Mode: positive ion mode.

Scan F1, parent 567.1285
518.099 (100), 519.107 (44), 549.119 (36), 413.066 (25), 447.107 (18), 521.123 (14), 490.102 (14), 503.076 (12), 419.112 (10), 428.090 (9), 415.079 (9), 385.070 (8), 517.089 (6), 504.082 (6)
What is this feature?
Assigned ions: 521.123 C31H21O8+, 517.089 C31H17O8+, 447.107 C25H19O8+, 419.112 C24H19O7+, 415.079 C24H15O7+, 385.070 C23H13O6+. Likely formula C32H22O10 ([M+H]+, ion C32H23O10+). Elutes at 10.4 min.

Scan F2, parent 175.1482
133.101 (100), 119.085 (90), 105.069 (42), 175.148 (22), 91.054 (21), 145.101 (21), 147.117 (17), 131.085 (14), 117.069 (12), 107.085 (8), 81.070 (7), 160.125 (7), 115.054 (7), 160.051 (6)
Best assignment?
Assigned ions: 133.101 C10H13+, 119.085 C9H11+, 105.069 C8H9+. The ion is C13H19+. Elutes at 10.1 min.

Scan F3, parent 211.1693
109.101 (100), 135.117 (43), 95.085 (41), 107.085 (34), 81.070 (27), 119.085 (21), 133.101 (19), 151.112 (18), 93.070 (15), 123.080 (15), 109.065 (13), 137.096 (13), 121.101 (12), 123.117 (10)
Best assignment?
Main product ions: 135.117 C10H15+, 109.101 C8H13+, 107.085 C8H11+, 95.085 C7H11+. The ion is C13H23O2+. Elutes at 10.3 min.

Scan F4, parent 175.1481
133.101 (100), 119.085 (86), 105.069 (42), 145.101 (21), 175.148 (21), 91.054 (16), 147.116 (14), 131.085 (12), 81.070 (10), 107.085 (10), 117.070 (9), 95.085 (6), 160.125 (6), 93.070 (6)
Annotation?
Peaks explained: 133.101 C10H13+, 119.085 C9H11+, 105.069 C8H9+. The ion is C13H19+. Elutes at 10.3 min.

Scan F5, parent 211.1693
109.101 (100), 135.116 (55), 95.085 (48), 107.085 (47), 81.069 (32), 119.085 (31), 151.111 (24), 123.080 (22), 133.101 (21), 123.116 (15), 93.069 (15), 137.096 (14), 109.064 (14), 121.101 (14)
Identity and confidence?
Fragments: 151.111 C10H15O+, 135.116 C10H15+, 109.101 C8H13+, 107.085 C8H11+, 95.085 C7H11+, 81.069 C6H9+. The ion is C13H23O2+. Elutes at 10.1 min.

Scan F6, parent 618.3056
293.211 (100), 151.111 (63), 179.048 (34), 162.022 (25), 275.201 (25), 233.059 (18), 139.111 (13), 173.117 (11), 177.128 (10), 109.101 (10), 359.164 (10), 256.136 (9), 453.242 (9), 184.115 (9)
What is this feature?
Main product ions: 293.211 C18H29O3+, 177.128 C12H17O+, 173.117 C9H17O3+, 162.022 C5H8NO3S+, 151.111 C10H15O+, 139.111 C9H15O+. Likely formula C28H47N3O10S ([M+H]+, ion C28H48N3O10S+). Elutes at 10.4 min.
Possible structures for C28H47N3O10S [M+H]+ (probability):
CCCCCC(=O)C=CC(SCC(NC(=O)CCC(N)C(=O)O)C(=O)NCC(=O)O)C(O)CCCCCCCC(=O)O (in silico) 0.13
CCCCCC(=O)CC(SCC(NC(=O)CCC(N)C(=O)O)C(=O)NCC(=O)O)C1OC1CCCCCCCC(=O)O (in silico) 0.03
something else 0.84

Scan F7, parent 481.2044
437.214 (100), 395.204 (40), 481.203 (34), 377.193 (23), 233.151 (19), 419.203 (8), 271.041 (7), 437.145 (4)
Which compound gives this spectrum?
Main product ions: 437.214 C21H34NaO8+, 395.204 C19H32NaO7+, 377.193 C19H30NaO6+. Likely formula C22H34O10 ([M+Na]+, ion C22H34NaO10+). Elutes at 10.3 min.
Possible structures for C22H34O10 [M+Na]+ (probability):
CC1=CC(=O)CC(C)(C)C1CCC(C)OC1OC(COC(=O)CC(=O)O)C(O)C(O)C1O 0.35
something else 0.65

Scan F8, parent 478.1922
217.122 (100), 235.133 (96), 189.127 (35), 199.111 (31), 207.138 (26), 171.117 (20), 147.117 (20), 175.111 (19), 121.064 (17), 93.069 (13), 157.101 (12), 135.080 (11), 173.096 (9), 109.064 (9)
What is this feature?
Main product ions: 235.133 C14H19O3+, 217.122 C14H17O2+. Best ion formula, uncertain: C20H32NO12+. Elutes at 10.5 min.

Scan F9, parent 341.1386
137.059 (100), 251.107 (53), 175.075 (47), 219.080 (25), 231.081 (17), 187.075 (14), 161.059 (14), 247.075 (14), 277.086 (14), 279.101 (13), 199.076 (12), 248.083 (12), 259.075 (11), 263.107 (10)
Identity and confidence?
Assigned ions: 251.107 C17H15O2+, 175.075 C11H11O2+, 137.059 C8H9O2+. The ion is C20H21O5+. Elutes at 10.4 min.
Possible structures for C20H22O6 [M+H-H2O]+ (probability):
Dehydrodiconiferyl alcohol, COc1cc(C2Oc3c(OC)cc(C=CCO)cc3C2CO)ccc1O 0.10
COc1cc(C2Oc3cc(C=CCO)cc(OC)c3C2CO)ccc1O 0.03
something else 0.87

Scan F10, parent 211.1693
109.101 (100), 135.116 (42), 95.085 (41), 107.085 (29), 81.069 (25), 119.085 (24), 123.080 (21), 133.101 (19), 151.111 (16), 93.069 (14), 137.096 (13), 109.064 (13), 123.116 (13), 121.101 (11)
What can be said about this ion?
Fragment formulas: 135.116 C10H15+, 109.101 C8H13+, 107.085 C8H11+, 95.085 C7H11+. The ion is C13H23O2+. Elutes at 10.3 min.

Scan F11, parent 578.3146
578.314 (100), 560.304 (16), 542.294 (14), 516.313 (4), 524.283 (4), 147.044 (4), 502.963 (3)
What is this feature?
Assigned ions: 560.304 C31H48NO4P2+, 542.294 C31H46NO3P2+, 147.044 C9H7O2+. The ion is best explained as C31H50NO5P2+. Elutes at 10.4 min.

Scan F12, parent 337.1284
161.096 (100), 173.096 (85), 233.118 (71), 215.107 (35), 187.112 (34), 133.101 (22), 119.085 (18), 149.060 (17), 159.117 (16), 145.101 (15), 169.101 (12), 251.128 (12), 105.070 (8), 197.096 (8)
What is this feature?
Assigned ions: 187.112 C13H15O+, 173.096 C12H13O+, 161.096 C11H13O+, 149.060 C9H9O2+, 133.101 C10H13+, 119.085 C9H11+. Likely formula C17H20O7 ([M+H]+, ion C17H21O7+). Elutes at 10.3 min.

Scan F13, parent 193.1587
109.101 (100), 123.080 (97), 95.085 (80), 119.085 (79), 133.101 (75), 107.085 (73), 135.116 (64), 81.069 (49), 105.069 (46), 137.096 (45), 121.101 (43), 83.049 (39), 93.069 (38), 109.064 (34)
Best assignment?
Main product ions: 123.080 C8H11O+, 109.101 C8H13+, 95.085 C7H11+. The ion is C13H21O+. Elutes at 10.3 min.

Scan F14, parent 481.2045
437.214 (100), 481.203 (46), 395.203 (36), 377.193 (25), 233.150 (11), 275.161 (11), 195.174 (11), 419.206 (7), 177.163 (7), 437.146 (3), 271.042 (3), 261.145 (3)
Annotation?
Fragment formulas: 437.214 C21H34NaO8+, 395.203 C19H32NaO7+, 377.193 C19H30NaO6+. Likely formula C22H34O10 ([M+Na]+, ion C22H34NaO10+). Elutes at 10.2 min.
Possible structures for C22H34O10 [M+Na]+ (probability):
CC1=CC(=O)CC(C)(C)C1CCC(C)OC1OC(COC(=O)CC(=O)O)C(O)C(O)C1O 0.17
something else 0.83

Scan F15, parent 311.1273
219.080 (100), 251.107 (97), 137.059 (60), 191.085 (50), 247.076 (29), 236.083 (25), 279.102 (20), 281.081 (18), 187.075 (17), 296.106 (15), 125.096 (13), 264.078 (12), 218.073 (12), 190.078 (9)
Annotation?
Peaks explained: 281.081 C17H13O4+, 219.080 C16H11O+, 191.085 C15H11+, 187.075 C12H11O2+, 137.059 C8H9O2+, 125.096 C8H13O+. The ion is C19H19O4+. Elutes at 10.4 min.

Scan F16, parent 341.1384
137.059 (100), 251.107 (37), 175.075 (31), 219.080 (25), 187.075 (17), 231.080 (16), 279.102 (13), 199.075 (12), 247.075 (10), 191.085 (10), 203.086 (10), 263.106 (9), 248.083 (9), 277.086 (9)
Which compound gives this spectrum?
Main product ions: 251.107 C17H15O2+, 137.059 C8H9O2+. The ion is C20H21O5+. Elutes at 10.1 min.
Possible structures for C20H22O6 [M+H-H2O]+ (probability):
Dehydrodiconiferyl alcohol, COc1cc(C2Oc3c(OC)cc(C=CCO)cc3C2CO)ccc1O 0.10
COc1cc(C2Oc3cc(C=CCO)cc(OC)c3C2CO)ccc1O 0.03
something else 0.87

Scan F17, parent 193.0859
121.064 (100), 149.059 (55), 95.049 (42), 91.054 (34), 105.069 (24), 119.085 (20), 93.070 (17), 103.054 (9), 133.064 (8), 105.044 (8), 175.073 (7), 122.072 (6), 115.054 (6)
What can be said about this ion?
Peaks explained: 149.059 C9H9O2+, 121.064 C8H9O+, 95.049 C6H7O+. The ion is C11H13O3+. Elutes at 10.4 min.

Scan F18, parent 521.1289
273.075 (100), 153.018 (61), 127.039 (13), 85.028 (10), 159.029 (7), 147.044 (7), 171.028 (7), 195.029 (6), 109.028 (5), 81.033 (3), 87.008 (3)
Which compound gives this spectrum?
Assigned ions: 273.075 C15H13O5+, 153.018 C7H5O4+. The ion is C24H25O13+. Class: Flavonoids. Elutes at 10.4 min.

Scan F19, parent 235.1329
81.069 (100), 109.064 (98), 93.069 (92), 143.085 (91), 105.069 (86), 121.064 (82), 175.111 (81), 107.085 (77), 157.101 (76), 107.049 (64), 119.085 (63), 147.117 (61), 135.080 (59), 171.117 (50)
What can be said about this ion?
Fragments: 109.064 C7H9O+, 93.069 C7H9+, 81.069 C6H9+. The ion is C14H19O3+. Elutes at 10.5 min.

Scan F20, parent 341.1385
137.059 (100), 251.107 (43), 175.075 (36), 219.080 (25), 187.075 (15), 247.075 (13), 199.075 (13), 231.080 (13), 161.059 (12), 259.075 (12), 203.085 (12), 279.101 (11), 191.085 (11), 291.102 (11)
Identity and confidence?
Assigned ions: 251.107 C17H15O2+, 219.080 C16H11O+, 175.075 C11H11O2+, 137.059 C8H9O2+. The ion is C20H21O5+. Elutes at 10.6 min.
Possible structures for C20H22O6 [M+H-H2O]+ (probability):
Dehydrodiconiferyl alcohol, COc1cc(C2Oc3c(OC)cc(C=CCO)cc3C2CO)ccc1O 0.10
COc1cc(C2Oc3cc(C=CCO)cc(OC)c3C2CO)ccc1O 0.03
something else 0.87

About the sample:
Sample origin: Sorghum bicolor
Mass spectrometer: Orbitrap Fusion
Method: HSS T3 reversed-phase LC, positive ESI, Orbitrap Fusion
Strain: accession PI56
Material: root
Data set: Sorghum Root Metabolomics
Accession: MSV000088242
